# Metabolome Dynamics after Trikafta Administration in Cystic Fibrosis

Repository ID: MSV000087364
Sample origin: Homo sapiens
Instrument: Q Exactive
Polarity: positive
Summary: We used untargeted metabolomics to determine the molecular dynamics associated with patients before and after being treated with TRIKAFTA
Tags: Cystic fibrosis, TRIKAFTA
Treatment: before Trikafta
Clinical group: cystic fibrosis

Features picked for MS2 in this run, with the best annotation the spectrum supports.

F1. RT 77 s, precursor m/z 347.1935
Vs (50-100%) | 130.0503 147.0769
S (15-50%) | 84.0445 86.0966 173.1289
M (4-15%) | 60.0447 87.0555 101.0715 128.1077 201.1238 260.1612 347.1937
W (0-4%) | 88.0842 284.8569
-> Ion C14H27N4O6+, likely [M+H]+ of C14H26N4O6; structure open. Confidence 1.00.
Fragment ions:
m/z 60.0447 C2H6NO+
m/z 84.0445 C4H6NO+
m/z 86.0966 C5H12N+
m/z 87.0555 C3H7N2O+
m/z 101.0715 C4H9N2O+
m/z 128.1077 C7H14NO+
m/z 130.0503 C5H8NO3+
m/z 147.0769 C5H11N2O3+
m/z 173.1289 C8H17N2O2+ loss of C6H10N2O4
m/z 201.1238 C9H17N2O3+ loss of C5H10N2O3
m/z 260.1612 C11H22N3O4+ loss of C3H5NO2
m/z 347.1937 C14H27N4O6+ precursor

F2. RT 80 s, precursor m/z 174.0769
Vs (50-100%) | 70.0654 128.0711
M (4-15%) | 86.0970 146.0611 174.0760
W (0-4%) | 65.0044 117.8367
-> Ion C7H12NO4+, likely [M+H]+ of C7H11NO4; structure open. Class: Carboxylic acids and derivatives. Confidence 0.95.
Ranked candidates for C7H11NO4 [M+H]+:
0.10 1-(methoxycarbonylamino)cyclobutane-1-carboxylic acid, COC(=O)NC1(C(=O)O)CCC1
0.90 other
Fragment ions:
m/z 70.0654 C4H8N+ loss of C3H4O4
m/z 86.0970 C5H12N+ loss of C2O4
m/z 128.0711 C6H10NO2+ loss of CH2O2
m/z 174.0760 C7H12NO4+ precursor

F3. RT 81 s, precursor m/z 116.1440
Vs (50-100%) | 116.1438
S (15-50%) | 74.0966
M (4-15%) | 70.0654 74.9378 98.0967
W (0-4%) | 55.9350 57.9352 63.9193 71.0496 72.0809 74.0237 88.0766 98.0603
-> Ion C7H18N+, likely [M+H]+ of C7H17N; structure open. Class: Organonitrogen compounds. Confidence 0.95.
Ranked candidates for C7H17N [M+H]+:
0.09 N,N-diethylpropan-2-amine, CCN(CC)C(C)C
0.08 N-methyl-N-propan-2-ylpropan-2-amine, CC(C)N(C)C(C)C
0.06 CCCN(CC)CC
0.04 methanidyl(dipropyl)azanium, [CH2-][NH+](CCC)CCC
0.73 other
Fragment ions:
m/z 72.0809 C4H10N+ loss of C3H8
m/z 74.0966 C4H12N+ loss of C3H6
m/z 116.1438 C7H18N+ precursor

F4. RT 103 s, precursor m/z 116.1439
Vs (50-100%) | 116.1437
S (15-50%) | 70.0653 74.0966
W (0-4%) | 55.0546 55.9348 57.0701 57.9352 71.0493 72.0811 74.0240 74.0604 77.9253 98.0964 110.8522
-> Ion C7H18N+, likely [M+H]+ of C7H17N; structure open. Class: Organonitrogen compounds. Confidence 0.93.
Ranked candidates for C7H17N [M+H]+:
0.09 N,N-diethylpropan-2-amine, CCN(CC)C(C)C
0.08 N-methyl-N-propan-2-ylpropan-2-amine, CC(C)N(C)C(C)C
0.06 CCCN(CC)CC
0.04 methanidyl(dipropyl)azanium, [CH2-][NH+](CCC)CCC
0.73 other
Fragment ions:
m/z 55.0546 C4H7+ loss of C3H11N
m/z 57.0701 C4H9+ loss of C3H9N
m/z 72.0811 C4H10N+ loss of C3H8
m/z 74.0966 C4H12N+ loss of C3H6
m/z 116.1437 C7H18N+ precursor

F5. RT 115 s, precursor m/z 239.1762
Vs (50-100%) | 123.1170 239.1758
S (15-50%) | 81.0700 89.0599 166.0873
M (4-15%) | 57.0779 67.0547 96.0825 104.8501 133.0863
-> Ion C13H23N2O2+, likely [M+H]+ of C13H22N2O2; structure open. Confidence 0.95.
Ranked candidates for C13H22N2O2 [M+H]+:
0.49 1-(2,2,6,6-tetramethylpiperidin-4-yl)pyrrolidine-2,5-dione, CC1(C)CC(N2C(=O)CCC2=O)CC(C)(C)N1
0.12 1-(2,2,6,6-tetramethylpiperidin-4-yl)pyrrolidine-2,4-dione, CC1(C)CC(N2CC(=O)CC2=O)CC(C)(C)N1
0.04 3-(2,2,6,6-tetramethylpiperidin-4-yl)pyrrolidine-2,5-dione, CC1(C)CC(C2CC(=O)NC2=O)CC(C)(C)N1
0.35 other
Fragment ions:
m/z 67.0547 C5H7+ loss of C8H16N2O2
m/z 81.0700 C6H9+ loss of C7H14N2O2
m/z 123.1170 C9H15+ loss of C4H8N2O2
m/z 166.0873 C9H12NO2+ loss of C4H11N
m/z 239.1758 C13H23N2O2+ precursor

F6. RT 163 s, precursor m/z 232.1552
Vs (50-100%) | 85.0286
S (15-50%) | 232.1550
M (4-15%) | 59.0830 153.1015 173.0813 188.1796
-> Composition C11H22NO4+; not identified further. Confidence 0.92.
Fragment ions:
m/z 85.0286 C4H5O2+ loss of C7H17NO2
m/z 173.0813 C8H13O4+ loss of C3H9N
m/z 232.1550 C11H22NO4+ precursor

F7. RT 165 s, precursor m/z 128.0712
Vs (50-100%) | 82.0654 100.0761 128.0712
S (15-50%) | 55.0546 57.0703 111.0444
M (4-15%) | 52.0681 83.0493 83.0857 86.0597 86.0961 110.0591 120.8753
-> Composition C6H10NO2+; not identified further. Confidence 0.98.
Fragment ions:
m/z 55.0546 C4H7+ loss of C2H3NO2
m/z 57.0703 C4H9+ loss of C2HNO2
m/z 82.0654 C5H8N+ loss of CH2O2
m/z 83.0493 C5H7O+ loss of CH3NO
m/z 86.0597 C4H8NO+ loss of C2H2O
m/z 100.0761 C5H10NO+ loss of CO
m/z 111.0444 C6H7O2+ loss of NH3
m/z 128.0712 C6H10NO2+ precursor

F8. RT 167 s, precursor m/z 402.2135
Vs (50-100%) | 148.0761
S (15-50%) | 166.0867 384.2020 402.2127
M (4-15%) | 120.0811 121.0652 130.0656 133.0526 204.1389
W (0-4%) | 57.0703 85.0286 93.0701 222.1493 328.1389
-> Composition C19H32NO8+; not identified further. Class: Organooxygen compounds. Confidence 1.00.
Fragment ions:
m/z 120.0811 C8H10N+
m/z 121.0652 C8H9O+
m/z 130.0656 C9H8N+
m/z 148.0761 C9H10NO+
m/z 166.0867 C9H12NO2+
m/z 204.1389 C13H18NO+ loss of C6H14O7
m/z 384.2020 C19H30NO7+ loss of H2O
m/z 402.2127 C19H32NO8+ precursor

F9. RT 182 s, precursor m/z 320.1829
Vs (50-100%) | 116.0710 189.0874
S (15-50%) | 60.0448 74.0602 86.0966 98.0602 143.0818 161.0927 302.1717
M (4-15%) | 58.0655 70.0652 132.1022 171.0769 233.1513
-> Ion C13H26N3O6+, likely [M+H]+ of C13H25N3O6; structure open. Class: Carboxylic acids and derivatives. Confidence 0.97.
Ranked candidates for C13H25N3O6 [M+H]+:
0.10 Ser-Thr-Ile, CCC(C)C(NC(=O)C(NC(=O)C(N)CO)C(C)O)C(=O)O
0.10 Ser-Thr-Leu, CC(C)CC(NC(=O)C(NC(=O)C(N)CO)C(C)O)C(=O)O
0.80 other
Fragment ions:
m/z 58.0655 C3H8N+
m/z 60.0448 C2H6NO+
m/z 70.0652 C4H8N+
m/z 74.0602 C3H8NO+
m/z 86.0966 C5H12N+
m/z 98.0602 C5H8NO+
m/z 116.0710 C5H10NO2+
m/z 132.1022 C6H14NO2+ loss of C7H12N2O4
m/z 143.0818 C6H11N2O2+ loss of C7H15NO4
m/z 161.0927 C6H13N2O3+ loss of C7H13NO3
m/z 171.0769 C7H11N2O3+ loss of C6H15NO3
m/z 189.0874 C7H13N2O4+ loss of C6H13NO2
m/z 233.1513 C10H21N2O4+ loss of C3H5NO2
m/z 302.1717 C13H24N3O5+ loss of H2O

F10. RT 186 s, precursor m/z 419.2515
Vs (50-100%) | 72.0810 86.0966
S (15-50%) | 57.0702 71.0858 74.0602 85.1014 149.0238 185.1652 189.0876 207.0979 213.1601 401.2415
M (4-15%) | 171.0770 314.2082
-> Ion C18H35N4O7+, likely [M+H]+ of C18H34N4O7; structure open. Class: Polypeptides. Confidence 0.96.
Fragment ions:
m/z 57.0702 C4H9+
m/z 71.0858 C5H11+
m/z 72.0810 C4H10N+
m/z 74.0602 C3H8NO+
m/z 85.1014 C6H13+
m/z 86.0966 C5H12N+
m/z 149.0238 C8H5O3+
m/z 171.0770 C7H11N2O3+
m/z 185.1652 C10H21N2O+
m/z 189.0876 C7H13N2O4+
m/z 207.0979 C7H15N2O5+
m/z 213.1601 C11H21N2O2+
m/z 314.2082 C15H28N3O4+ loss of C3H7NO3
m/z 401.2415 C18H33N4O6+ loss of H2O

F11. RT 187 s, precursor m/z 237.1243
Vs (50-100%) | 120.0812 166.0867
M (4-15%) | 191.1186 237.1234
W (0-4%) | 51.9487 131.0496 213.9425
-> Ion C12H17N2O3+, likely [M+H]+ of C12H16N2O3; structure open. Class: Carboxylic acids and derivatives. Confidence 1.00.
Ranked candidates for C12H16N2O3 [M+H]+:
0.31 Ala-phe, CC(N)C(=O)NC(Cc1ccccc1)C(=O)O
0.69 other
Fragment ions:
m/z 120.0812 C8H10N+ loss of C4H7NO3
m/z 166.0867 C9H12NO2+ loss of C3H5NO
m/z 191.1186 C11H15N2O+ loss of CH2O2
m/z 237.1234 C12H17N2O3+ precursor

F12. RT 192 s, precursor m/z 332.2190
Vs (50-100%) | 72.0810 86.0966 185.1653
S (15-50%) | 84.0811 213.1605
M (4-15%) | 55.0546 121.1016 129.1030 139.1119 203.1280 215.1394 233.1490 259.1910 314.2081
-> Ion C15H30N3O5+, likely [M+H]+ of C15H29N3O5; structure open. Confidence 0.98.
Ranked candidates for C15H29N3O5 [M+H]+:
0.12 Leu-Val-Thr, CC(C)CC(N)C(=O)NC(C(=O)NC(C(=O)O)C(C)O)C(C)C
0.08 Ile-Val-Thr, CCC(C)C(N)C(=O)NC(C(=O)NC(C(=O)O)C(C)O)C(C)C
0.80 other
Fragment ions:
m/z 55.0546 C4H7+
m/z 72.0810 C4H10N+
m/z 84.0811 C5H10N+
m/z 86.0966 C5H12N+
m/z 121.1016 C9H13+
m/z 129.1030 C6H13N2O+
m/z 139.1119 C9H15O+ loss of C6H15N3O4
m/z 185.1653 C10H21N2O+ loss of C5H9NO4
m/z 203.1280 C10H19O4+ loss of C5H11N3O
m/z 213.1605 C11H21N2O2+ loss of C4H9NO3
m/z 215.1394 C10H19N2O3+ loss of C5H11NO2
m/z 233.1490 C10H21N2O4+ loss of C5H9NO
m/z 259.1910 C14H27O4+ loss of CH3N3O
m/z 314.2081 C15H28N3O4+ loss of H2O

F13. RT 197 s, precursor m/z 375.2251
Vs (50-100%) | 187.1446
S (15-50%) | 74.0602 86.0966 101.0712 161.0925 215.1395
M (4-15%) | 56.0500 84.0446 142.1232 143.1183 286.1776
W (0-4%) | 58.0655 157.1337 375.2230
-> Ion C16H31N4O6+, likely [M+H]+ of C16H30N4O6; structure open. Confidence 0.94.
Ranked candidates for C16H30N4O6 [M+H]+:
0.12 CC(C)CC(NC(=O)C(N)C(C)O)C(=O)NC(C)C(=O)NC(C)C(=O)O (in silico)
0.03 CCC(C)C(NC(=O)C(N)C(C)O)C(=O)NC(C)C(=O)NC(C)C(=O)O (in silico)
0.85 other
Fragment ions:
m/z 56.0500 C3H6N+
m/z 74.0602 C3H8NO+
m/z 84.0446 C4H6NO+
m/z 86.0966 C5H12N+
m/z 101.0712 C4H9N2O+
m/z 142.1232 C8H16NO+
m/z 143.1183 C7H15N2O+
m/z 161.0925 C6H13N2O3+
m/z 187.1446 C9H19N2O2+ loss of C7H12N2O4
m/z 215.1395 C10H19N2O3+ loss of C6H12N2O3
m/z 286.1776 C13H24N3O4+ loss of C3H7NO2
m/z 375.2230 C16H31N4O6+ precursor

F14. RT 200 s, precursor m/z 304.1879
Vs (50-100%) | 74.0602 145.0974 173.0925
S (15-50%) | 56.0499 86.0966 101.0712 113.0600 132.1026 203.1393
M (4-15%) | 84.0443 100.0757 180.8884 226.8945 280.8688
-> Ion C13H26N3O5+, likely [M+H]+ of C13H25N3O5; structure open. Confidence 0.96.
Ranked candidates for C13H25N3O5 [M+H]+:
0.26 Thr-Ala-Ile, CCC(C)C(NC(=O)C(C)NC(=O)C(N)C(C)O)C(=O)O
0.09 Thr-Ala-Leu, CC(C)CC(NC(=O)C(C)NC(=O)C(N)C(C)O)C(=O)O
0.65 other
Fragment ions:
m/z 56.0499 C3H6N+
m/z 74.0602 C3H8NO+
m/z 84.0443 C4H6NO+
m/z 86.0966 C5H12N+
m/z 100.0757 C5H10NO+
m/z 101.0712 C4H9N2O+
m/z 113.0600 C6H9O2+ loss of C7H17N3O3
m/z 132.1026 C6H14NO2+ loss of C7H12N2O3
m/z 145.0974 C6H13N2O2+ loss of C7H13NO3
m/z 173.0925 C7H13N2O3+ loss of C6H13NO2
m/z 203.1393 C9H19N2O3+ loss of C4H7NO2

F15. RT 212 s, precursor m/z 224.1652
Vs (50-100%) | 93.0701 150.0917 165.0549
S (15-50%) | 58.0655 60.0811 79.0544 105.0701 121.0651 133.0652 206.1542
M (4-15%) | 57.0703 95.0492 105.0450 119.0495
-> Composition C13H22NO2+; not identified further. Confidence 0.99.
Fragment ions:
m/z 57.0703 C4H9+ loss of C9H13NO2
m/z 58.0655 C3H8N+ loss of C10H14O2
m/z 60.0811 C3H10N+ loss of C10H12O2
m/z 79.0544 C6H7+ loss of C7H15NO2
m/z 93.0701 C7H9+ loss of C6H13NO2
m/z 95.0492 C6H7O+ loss of C7H15NO
m/z 105.0701 C8H9+ loss of C5H13NO2
m/z 119.0495 C8H7O+ loss of C5H15NO
m/z 121.0651 C8H9O+ loss of C5H13NO
m/z 150.0917 C9H12NO+ loss of C4H10O
m/z 206.1542 C13H20NO+ loss of H2O

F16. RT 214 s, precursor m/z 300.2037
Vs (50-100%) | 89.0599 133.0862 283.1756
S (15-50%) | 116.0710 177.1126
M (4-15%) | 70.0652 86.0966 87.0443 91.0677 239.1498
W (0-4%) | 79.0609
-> Composition C12H30NO7+; not identified further. Class: Organooxygen compounds. Confidence 1.00.
Fragment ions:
m/z 87.0443 C4H7O2+
m/z 89.0599 C4H9O2+
m/z 133.0862 C6H13O3+ loss of C6H17NO4
m/z 239.1498 C10H23O6+ loss of C2H7NO
m/z 283.1756 C12H27O7+ loss of NH3

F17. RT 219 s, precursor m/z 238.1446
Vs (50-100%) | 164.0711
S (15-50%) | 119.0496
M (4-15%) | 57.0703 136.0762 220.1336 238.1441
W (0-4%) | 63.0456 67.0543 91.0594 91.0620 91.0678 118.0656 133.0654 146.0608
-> Ion C13H20NO3+, likely [M+H]+ of C13H19NO3; structure open. Confidence 0.97.
Ranked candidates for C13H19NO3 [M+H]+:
0.49 CC(C)(C)NCC(O)c1ccc(O)c(C=O)c1
0.07 CC(C)(C)NC(O)Cc1ccc(O)c(C=O)c1
0.44 other
Fragment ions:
m/z 57.0703 C4H9+ loss of C9H11NO3
m/z 119.0496 C8H7O+ loss of C5H13NO2
m/z 136.0762 C8H10NO+ loss of C5H10O2
m/z 164.0711 C9H10NO2+ loss of C4H10O
m/z 220.1336 C13H18NO2+ loss of H2O
m/z 238.1441 C13H20NO3+ precursor

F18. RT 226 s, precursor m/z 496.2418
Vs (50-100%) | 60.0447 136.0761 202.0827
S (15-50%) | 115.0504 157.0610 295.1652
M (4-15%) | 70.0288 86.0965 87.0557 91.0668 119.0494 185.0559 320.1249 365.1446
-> Ion C22H34N5O8+, likely [M+H]+ of C22H33N5O8; structure open. Confidence 1.00.
Ranked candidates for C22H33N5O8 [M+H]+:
0.09 CC(C)CC(NC(=O)C(Cc1ccc(O)cc1)NC(=O)C(CC(N)=O)NC(=O)C(N)CO)C(=O)O (in silico)
0.06 CCC(C)C(NC(=O)C(Cc1ccc(O)cc1)NC(=O)C(CC(N)=O)NC(=O)C(N)CO)C(=O)O (in silico)
0.85 other
Fragment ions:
m/z 60.0447 C2H6NO+
m/z 70.0288 C3H4NO+
m/z 86.0965 C5H12N+
m/z 87.0557 C3H7N2O+
m/z 115.0504 C4H7N2O2+
m/z 119.0494 C8H7O+
m/z 136.0761 C8H10NO+
m/z 157.0610 C6H9N2O3+
m/z 185.0559 C7H9N2O4+
m/z 202.0827 C7H12N3O4+
m/z 295.1652 C15H23N2O4+
m/z 320.1249 C15H18N3O5+ loss of C7H16N2O3
m/z 365.1446 C16H21N4O6+ loss of C6H13NO2

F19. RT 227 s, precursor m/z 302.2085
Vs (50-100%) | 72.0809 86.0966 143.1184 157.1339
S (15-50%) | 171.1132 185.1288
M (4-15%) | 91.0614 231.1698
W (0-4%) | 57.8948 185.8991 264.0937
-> Ion C14H28N3O4+, likely [M+H]+ of C14H27N3O4; structure open. Confidence 0.96.
Ranked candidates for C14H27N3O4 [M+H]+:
0.17 Ala-Val-Ile, CCC(C)C(NC(=O)C(NC(=O)C(C)N)C(C)C)C(=O)O
0.12 Ala-Val-Leu, CC(C)CC(NC(=O)C(NC(=O)C(C)N)C(C)C)C(=O)O
0.71 other
Fragment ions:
m/z 72.0809 C4H10N+
m/z 86.0966 C5H12N+
m/z 143.1184 C7H15N2O+ loss of C7H13NO3
m/z 157.1339 C8H17N2O+ loss of C6H11NO3
m/z 171.1132 C8H15N2O2+ loss of C6H13NO2
m/z 185.1288 C9H17N2O2+ loss of C5H11NO2
m/z 231.1698 C11H23N2O3+ loss of C3H5NO

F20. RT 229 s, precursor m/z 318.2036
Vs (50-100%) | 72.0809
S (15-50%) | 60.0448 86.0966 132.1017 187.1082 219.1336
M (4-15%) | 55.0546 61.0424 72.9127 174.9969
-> Ion C14H28N3O5+, likely [M+H]+ of C14H27N3O5; structure open. Class: Polypeptides. Confidence 0.97.
Ranked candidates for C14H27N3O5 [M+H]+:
0.30 Val-Ser-Leu, CC(C)CC(NC(=O)C(CO)NC(=O)C(N)C(C)C)C(=O)O
0.09 Val-Ser-Ile, CCC(C)C(NC(=O)C(CO)NC(=O)C(N)C(C)C)C(=O)O
0.61 other
Fragment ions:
m/z 55.0546 C4H7+
m/z 60.0448 C2H6NO+
m/z 72.0809 C4H10N+
m/z 86.0966 C5H12N+
m/z 132.1017 C6H14NO2+ loss of C8H14N2O3
m/z 187.1082 C8H15N2O3+ loss of C6H13NO2
m/z 219.1336 C9H19N2O4+ loss of C5H9NO

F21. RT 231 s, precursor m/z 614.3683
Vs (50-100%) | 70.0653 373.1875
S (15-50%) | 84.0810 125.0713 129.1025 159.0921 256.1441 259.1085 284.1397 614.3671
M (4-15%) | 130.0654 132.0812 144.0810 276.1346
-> Ion C31H48N7O6+, likely [M+H]+ of C31H47N7O6; structure open. Confidence 0.98.
Fragment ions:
m/z 70.0653 C4H8N+
m/z 84.0810 C5H10N+
m/z 125.0713 C6H9N2O+
m/z 129.1025 C6H13N2O+
m/z 130.0654 C9H8N+
m/z 132.0812 C9H10N+
m/z 144.0810 C10H10N+
m/z 159.0921 C10H11N2+
m/z 256.1441 C15H18N3O+
m/z 259.1085 C14H15N2O3+
m/z 276.1346 C14H18N3O3+
m/z 284.1397 C16H18N3O2+
m/z 373.1875 C19H25N4O4+
m/z 614.3671 C31H48N7O6+ precursor

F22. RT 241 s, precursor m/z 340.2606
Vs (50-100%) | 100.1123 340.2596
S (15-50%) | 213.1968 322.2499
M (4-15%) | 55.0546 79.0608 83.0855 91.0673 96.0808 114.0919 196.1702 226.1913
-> Ion C18H34N3O3+, likely [M+H]+ of C18H33N3O3; structure open. Confidence 0.89.
Ranked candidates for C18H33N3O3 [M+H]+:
0.19 O=C1CCCCCNC(=O)CCCCC(=O)NCCCCCCN1 (in silico)
0.07 O=C1CCCCCNC(=O)CCCCCNC(=O)CCCCCN1
0.74 other
Fragment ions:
m/z 55.0546 C4H7+
m/z 83.0855 C6H11+
m/z 96.0808 C6H10N+
m/z 100.1123 C6H14N+
m/z 114.0919 C6H12NO+
m/z 196.1702 C12H22NO+ loss of C6H12N2O2
m/z 213.1968 C12H25N2O+ loss of C6H9NO2
m/z 226.1913 C12H24N3O+ loss of C6H10O2
m/z 322.2499 C18H32N3O2+ loss of H2O
m/z 340.2596 C18H34N3O3+ precursor

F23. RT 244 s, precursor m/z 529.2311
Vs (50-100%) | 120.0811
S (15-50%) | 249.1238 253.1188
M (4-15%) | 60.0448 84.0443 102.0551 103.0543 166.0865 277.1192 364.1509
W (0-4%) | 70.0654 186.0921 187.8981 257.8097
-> Ion C26H33N4O8+, likely [M+H]+ of C26H32N4O8; structure open. Confidence 0.96.
Ranked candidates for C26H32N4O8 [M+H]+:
0.22 NC(Cc1ccccc1)C(=O)NC(CCC(=O)O)C(=O)NC(CO)C(=O)NC(Cc1ccccc1)C(=O)O (in silico)
0.78 other
Fragment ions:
m/z 60.0448 C2H6NO+
m/z 84.0443 C4H6NO+
m/z 102.0551 C4H8NO2+
m/z 103.0543 C8H7+
m/z 120.0811 C8H10N+
m/z 166.0865 C9H12NO2+
m/z 249.1238 C13H17N2O3+
m/z 253.1188 C12H17N2O4+
m/z 277.1192 C14H17N2O4+
m/z 364.1509 C17H22N3O6+ loss of C9H11NO2

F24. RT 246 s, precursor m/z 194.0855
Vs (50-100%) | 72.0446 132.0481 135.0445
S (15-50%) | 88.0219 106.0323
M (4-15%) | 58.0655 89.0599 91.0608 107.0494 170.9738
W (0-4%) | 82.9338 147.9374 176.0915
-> Ion C7H16NO3S+, likely [M+H]+ of C7H15NO3S; structure open. Confidence 0.94.
Ranked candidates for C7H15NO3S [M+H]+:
0.10 CN(C)C(=S)OCCOCCO (in silico)
0.03 CC(OCCO)SC(=O)N(C)C (in silico)
0.87 other
Fragment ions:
m/z 58.0655 C3H8N+ loss of C4H8O3S
m/z 72.0446 C3H6NO+ loss of C4H10O2S
m/z 88.0219 C3H6NS+ loss of C4H10O3
m/z 89.0599 C4H9O2+ loss of C3H7NOS
m/z 106.0323 C3H8NOS+ loss of C4H8O2
m/z 107.0494 C7H7O+ loss of H9NO2S
m/z 132.0481 C5H10NOS+ loss of C2H6O2

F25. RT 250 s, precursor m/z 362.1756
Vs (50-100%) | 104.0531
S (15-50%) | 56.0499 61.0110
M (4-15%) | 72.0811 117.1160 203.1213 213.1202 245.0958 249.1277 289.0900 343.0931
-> Ion C15H28N3O5S+, likely [M+H]+ of C15H27N3O5S; structure open. Class: Carboxylic acids and derivatives. Confidence 0.98.
Ranked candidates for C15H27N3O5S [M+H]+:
0.15 CSCCC(NC(=O)C(C)NC(C)=O)C(=O)NC(C(=O)O)C(C)C (in silico)
0.85 other
Fragment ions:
m/z 56.0499 C3H6N+
m/z 61.0110 C2H5S+
m/z 72.0811 C4H10N+
m/z 104.0531 C4H10NS+
m/z 203.1213 C9H19N2OS+ loss of C6H9NO4
m/z 245.0958 C10H17N2O3S+ loss of C5H11NO2
m/z 249.1277 C10H21N2O3S+ loss of C5H7NO2

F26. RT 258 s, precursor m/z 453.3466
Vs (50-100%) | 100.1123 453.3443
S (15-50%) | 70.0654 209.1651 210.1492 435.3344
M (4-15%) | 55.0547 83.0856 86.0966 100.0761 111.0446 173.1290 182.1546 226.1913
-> Composition C24H45N4O4+; not identified further. Class: Lactams. Confidence 0.99.
Fragment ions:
m/z 55.0547 C4H7+
m/z 70.0654 C4H8N+
m/z 83.0856 C6H11+
m/z 86.0966 C5H12N+
m/z 100.0761 C5H10NO+
m/z 100.1123 C6H14N+
m/z 111.0446 C6H7O2+
m/z 173.1290 C8H17N2O2+
m/z 182.1546 C11H20NO+
m/z 209.1651 C12H21N2O+
m/z 210.1492 C12H20NO2+
m/z 226.1913 C12H24N3O+
m/z 435.3344 C24H43N4O3+ loss of H2O
m/z 453.3443 C24H45N4O4+ precursor

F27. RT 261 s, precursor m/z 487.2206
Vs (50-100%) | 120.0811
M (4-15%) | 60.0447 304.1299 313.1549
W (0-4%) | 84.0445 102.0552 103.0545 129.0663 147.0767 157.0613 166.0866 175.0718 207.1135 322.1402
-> Ion C24H31N4O7+, likely [M+H]+ of C24H30N4O7; structure open. Confidence 1.00.
Ranked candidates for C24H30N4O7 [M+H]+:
0.21 NC(CO)C(=O)NC(CO)C(=O)NC(Cc1ccccc1)C(=O)NC(Cc1ccccc1)C(=O)O (in silico)
0.79 other
Fragment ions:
m/z 60.0447 C2H6NO+
m/z 120.0811 C8H10N+
m/z 304.1299 C15H18N3O4+ loss of C9H13NO3
m/z 313.1549 C18H21N2O3+ loss of C6H10N2O4

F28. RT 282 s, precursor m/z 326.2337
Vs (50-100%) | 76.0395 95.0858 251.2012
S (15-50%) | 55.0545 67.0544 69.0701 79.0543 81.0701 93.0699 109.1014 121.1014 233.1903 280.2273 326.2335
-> Composition C18H32NO4+; not identified further. Class: Carboxylic acids and derivatives. Confidence 0.99.
Fragment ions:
m/z 55.0545 C4H7+
m/z 67.0544 C5H7+
m/z 69.0701 C5H9+
m/z 76.0395 C2H6NO2+
m/z 79.0543 C6H7+
m/z 81.0701 C6H9+
m/z 93.0699 C7H9+
m/z 95.0858 C7H11+
m/z 109.1014 C8H13+
m/z 121.1014 C9H13+
m/z 233.1903 C16H25O+ loss of C2H7NO3
m/z 251.2012 C16H27O2+ loss of C2H5NO2
m/z 280.2273 C17H30NO2+ loss of CH2O2
m/z 326.2335 C18H32NO4+ precursor

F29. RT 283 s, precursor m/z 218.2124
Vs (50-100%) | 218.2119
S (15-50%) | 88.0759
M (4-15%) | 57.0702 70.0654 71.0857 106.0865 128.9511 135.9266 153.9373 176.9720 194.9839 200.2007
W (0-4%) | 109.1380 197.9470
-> Composition C12H28NO2+; not identified further. Confidence 0.98.
Ranked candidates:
0.30 Dodecanoic acid, CCCCCCCCCCCC(=O)O as [M+NH4]+
0.30 2-[2-hydroxyethyl(octyl)amino]ethanol, CCCCCCCCN(CCO)CCO as [M+H]+
0.04 Methyl undecanoate, CCCCCCCCCCC(=O)OC as [M+NH4]+
0.36 other
Fragment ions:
m/z 57.0702 C4H9+ loss of C8H19NO2
m/z 70.0654 C4H8N+ loss of C8H20O2
m/z 71.0857 C5H11+ loss of C7H17NO2
m/z 88.0759 C4H10NO+ loss of C8H18O
m/z 106.0865 C4H12NO2+ loss of C8H16
m/z 200.2007 C12H26NO+ loss of H2O
m/z 218.2119 C12H28NO2+ precursor

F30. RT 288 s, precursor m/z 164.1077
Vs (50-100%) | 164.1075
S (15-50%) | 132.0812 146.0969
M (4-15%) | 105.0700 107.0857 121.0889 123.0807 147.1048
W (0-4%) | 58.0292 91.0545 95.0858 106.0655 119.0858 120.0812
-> Composition C10H14NO+; not identified further. Class: Benzene and substituted derivatives. Confidence 1.00.
Fragment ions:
m/z 58.0292 C2H4NO+ loss of C8H10
m/z 91.0545 C7H7+ loss of C3H7NO
m/z 95.0858 C7H11+ loss of C3H3NO
m/z 105.0700 C8H9+ loss of C2H5NO
m/z 106.0655 C7H8N+ loss of C3H6O
m/z 107.0857 C8H11+ loss of C2H3NO
m/z 119.0858 C9H11+ loss of CH3NO
m/z 120.0812 C8H10N+ loss of C2H4O
m/z 121.0889 C8H11N+•
m/z 123.0807 C8H11O+ loss of C2H3N
m/z 132.0812 C9H10N+ loss of CH4O
m/z 146.0969 C10H12N+ loss of H2O
m/z 147.1048 C10H13N+•
m/z 164.1075 C10H14NO+ precursor

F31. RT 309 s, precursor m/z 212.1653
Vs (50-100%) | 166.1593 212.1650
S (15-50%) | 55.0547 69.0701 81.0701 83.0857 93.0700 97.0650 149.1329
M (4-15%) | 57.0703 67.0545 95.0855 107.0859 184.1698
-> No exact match. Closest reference: Dodecanedioic acid, O=C(O)CCCCCCCCCCC(=O)O ([M+H-H2O]+ 213.1485), shifted by -0.9840 (+HN -O). That gives C12H22NO2+. The scaffold is a hypothesis.
Fragment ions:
m/z 55.0547 C4H7+ loss of C8H15NO2
m/z 57.0703 C4H9+ loss of C8H13NO2
m/z 67.0545 C5H7+ loss of C7H15NO2
m/z 69.0701 C5H9+ loss of C7H13NO2
m/z 81.0701 C6H9+ loss of C6H13NO2
m/z 83.0857 C6H11+ loss of C6H11NO2
m/z 93.0700 C7H9+ loss of C5H13NO2
m/z 95.0855 C7H11+ loss of C5H11NO2
m/z 97.0650 C6H9O+ loss of C6H13NO
m/z 107.0859 C8H11+ loss of C4H11NO2
m/z 149.1329 C11H17+ loss of CH5NO2
m/z 166.1593 C11H20N+ loss of CH2O2
m/z 212.1650 C12H22NO2+ precursor

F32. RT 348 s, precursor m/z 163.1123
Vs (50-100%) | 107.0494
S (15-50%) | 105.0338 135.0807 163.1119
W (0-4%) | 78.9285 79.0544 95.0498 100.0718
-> Composition C11H15O+; not identified further. Possibly formed in the source. Confidence 1.00.
Fragment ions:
m/z 105.0338 C7H5O+ loss of C4H10
m/z 107.0494 C7H7O+ loss of C4H8
m/z 135.0807 C9H11O+ loss of C2H4
m/z 163.1119 C11H15O+ precursor

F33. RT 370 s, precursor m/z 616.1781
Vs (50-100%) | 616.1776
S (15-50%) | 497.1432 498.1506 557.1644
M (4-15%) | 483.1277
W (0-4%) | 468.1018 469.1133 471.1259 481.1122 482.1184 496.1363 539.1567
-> Not annotated.
